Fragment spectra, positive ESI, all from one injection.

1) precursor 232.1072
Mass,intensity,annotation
232.107,100,C12H14N3O2+ precursor
120.044,64,C7H6NO+
113.071,12,C5H9N2O+
99.055,7,C4H7N2O+
134.059,6,C8H8NO+ (loss of C4H6N2O)
105.057,5,
105.033,5,C7H5O+
159.099,4,
137.047,4,
186.088,3,
182.999,3,
81.070,3,C6H9+
86.096,3,
142.033,2,
Interpretation: Composition C12H14N3O2+; not identified further. Eluted at 222 s.

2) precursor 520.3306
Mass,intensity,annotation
89.059,100,C4H9O2+
133.085,59,C6H13O3+
177.111,23,C8H17O4+
503.301,19,C22H47O12+ (loss of NH3)
206.117,16,C12H16NO2+
107.049,16,C7H7O+
87.043,11,C4H7O2+
70.065,11,
120.080,8,
86.096,8,
116.070,8,
84.080,8,
110.070,6,
239.137,5,
156.076,4,
221.137,4,
455.673,4,
73.064,4,
114.065,3,
86.979,3,
436.448,3,
Interpretation: Composition C22H50NO12+; not identified further. Eluted at 250 s.

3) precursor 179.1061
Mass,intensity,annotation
119.085,100,C9H11+ (loss of C2H4O2)
91.054,45,C7H7+ (loss of C4H8O2)
133.100,27,C10H13+ (loss of CH2O2)
179.105,18,C11H15O2+ precursor
137.095,13,C9H13O+ (loss of C2H2O)
161.095,12,C11H13O+ (loss of H2O)
92.057,9,
105.069,9,C8H9+ (loss of C3H6O2)
117.069,6,C9H9+ (loss of C2H6O2)
60.044,4,
79.054,3,
Interpretation: Composition C11H15O2+; not identified further. Eluted at 239 s.

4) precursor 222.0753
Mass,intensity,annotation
162.054,100,C9H8NO2+ (loss of C2H4O2)
190.049,12,C10H8NO3+ (loss of CH4O)
222.075,5,C11H12NO4+ precursor
134.060,5,C8H8NO+ (loss of C3H4O3)
119.049,4,C8H7O+
135.043,4,
58.065,4,
144.044,4,
91.054,4,
178.122,3,
Interpretation: C11H12NO4+; most likely C11H11NO4 as [M+H]+. No structure assigned. Eluted at 245 s.
Candidates for C11H11NO4 [M+H]+, with the chance of each: Methyl 5-hydroxyoxindole-3-acetate, COC(=O)CC1C(=O)Nc2ccc(O)cc21 (0.12); something else (0.88)

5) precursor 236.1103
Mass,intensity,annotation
86.096,100,C5H12N+
87.099,18,
236.109,6,C13H18NOS+ precursor
58.065,4,
218.099,3,
Interpretation: Formula only (level 4): C13H17NOS, [M+H]+. Eluted at 250 s.

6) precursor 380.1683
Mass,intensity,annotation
175.074,100,C11H11O2+
235.095,86,C13H15O4+
149.059,74,C9H9O2+
131.049,21,C9H7O+
327.122,17,C19H19O5+ (loss of 2 H2O + NH3)
84.080,17,
123.043,16,C7H7O2+
209.080,13,C11H13O4+
163.074,11,C10H11O2+
70.065,11,
86.096,10,
187.142,10,
103.054,9,C8H7+
205.085,9,C12H13O3+
120.080,8,
299.091,7,C17H15O5+ (loss of C2H11NO2)
91.054,7,C7H7+
327.085,6,
72.080,6,
273.798,5,
285.072,5,C16H13O5+ (loss of C3H13NO2)
317.812,5,
129.068,5,C10H9+
167.034,4,
143.066,4,
74.059,4,
358.784,4,
67.054,4,C5H7+
Interpretation: C19H26NO7+; most likely C19H22O7 as [M+NH4]+. No structure assigned. Eluted at 254 s.

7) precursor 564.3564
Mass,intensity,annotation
89.059,100,C4H9O2+
133.085,57,C6H13O3+
177.111,24,C8H17O4+
547.331,18,C24H51O13+ (loss of NH3)
84.080,11,
87.044,10,C4H7O2+
70.065,8,
221.137,6,C10H21O5+
86.096,5,
564.348,5,
209.266,4,
116.070,3,
Interpretation: Composition C24H54NO13+; not identified further. Class: Organooxygen compounds. Eluted at 255 s.

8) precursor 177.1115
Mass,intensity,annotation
87.044,100,C4H7O2+ (loss of C4H10O2)
91.054,12,C7H7+ (loss of CH10O4)
121.101,11,
107.085,7,
93.069,5,C7H9+ (loss of CH8O4)
146.960,5,
136.075,4,
55.934,4,
149.023,4,
128.950,4,
135.115,3,
81.069,3,
Interpretation: C8H17O4+; most likely C8H16O4 as [M+H]+. No structure assigned. Eluted at 260 s.
Candidates for C8H16O4 [M+H]+, with the chance of each: 2-(2-ethoxyethoxy)ethyl acetate, CCOCCOCCOC(C)=O (0.46); something else (0.54)

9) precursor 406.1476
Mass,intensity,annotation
283.095,100,C17H15O4+
371.111,79,C20H19O7+ (loss of H2O + NH3)
268.072,23,C16H12O4+•
325.106,22,C19H17O5+ (loss of CH7NO3)
297.111,17,C18H17O4+
343.115,15,C19H19O6+ (loss of CH5NO2)
353.099,12,C20H17O6+ (loss of 2 H2O + NH3)
84.080,11,
311.090,11,C18H15O5+ (loss of C2H9NO3)
315.122,10,C18H19O5+ (loss of C2H5NO3)
105.069,8,C8H9+
81.069,7,C6H9+
371.160,7,
310.080,7,
93.070,7,C7H9+
70.065,7,
223.074,6,C15H11O2+
86.096,6,
267.100,6,C17H15O3+
327.124,6,
255.102,5,
383.294,5,
330.198,5,
388.086,5,
235.074,5,
116.070,5,
135.080,5,C9H11O+
74.059,4,
Interpretation: C20H24NO8+; most likely C20H20O8 as [M+NH4]+. No structure assigned. Eluted at 260 s.

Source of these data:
Organism or sample type: Mus musculus
MS platform: Q Exactive
Method: Q Exactive
Material: feces
Strain: C57BL/6J
Study: Hyperglycemic Gut Antibiotic Resilience
Accession: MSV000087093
